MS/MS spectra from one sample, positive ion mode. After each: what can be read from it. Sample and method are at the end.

{"SpectrumId": "F1", "ParentMz": 520.3398, "Z": "1+", "ions": [[184.0734, 999, "C5H15NO4P+"], [104.1076, 198, "C5H14NO+"], [520.3406, 175, "C26H51NO7P+ (precursor)"], [125.0002, 81, "C2H6O4P+"], [185.0780, 73], [86.0974, 38], [502.3285, 37]]}
Assignment: [M+H]+ of LPC 18:2, C26H50NO7P (rule-based lipid annotation). It comes off at 411 s.

{"SpectrumId": "F2", "ParentMz": 315.1960, "Z": "1+", "ions": [[161.0965, 999, "C11H13O+"], [149.0601, 574, "C9H9O2+"], [315.1961, 395, "C20H27O3+ (precursor)"], [297.1864, 350, "C20H25O2+ (H2O lost)"], [147.0808, 342, "C10H11O+"], [269.1905, 260, "C19H25O+ (CH2O2 lost)"], [162.1009, 173], [105.0333, 161, "C7H5O+"], [149.0124, 128], [135.0797, 124], [149.0967, 122, "C10H13O+"], [119.0869, 117, "C9H11+"], [121.1012, 107, "C9H13+"], [133.0624, 101]]}
Assignment: Ion formula C20H27O3+; adduct and structure open. (p = 1.00). It comes off at 340 s.

{"SpectrumId": "F3", "ParentMz": 496.3410, "Z": "1+", "ions": [[184.0739, 999, "C5H15NO4P+"], [496.3403, 242, "C24H51NO7P+ (precursor)"], [104.1081, 196, "C5H14NO+"], [125.0012, 63, "C2H6O4P+"], [185.0774, 57], [313.2741, 54, "C19H37O3+"], [478.3287, 50], [258.1089, 39]]}
Assignment: LPC 16:0, C24H50NO7P, [M+H]+; lysophosphatidylcholine by its class-specific fragments. It comes off at 421 s.

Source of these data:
Source given for the study: food metagenome
Mass spectrometer: maXis
Method: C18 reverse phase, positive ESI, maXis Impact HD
Extract: ethanol-water
Material: food
Dataset: GFOP - Food - Plate1-26;28
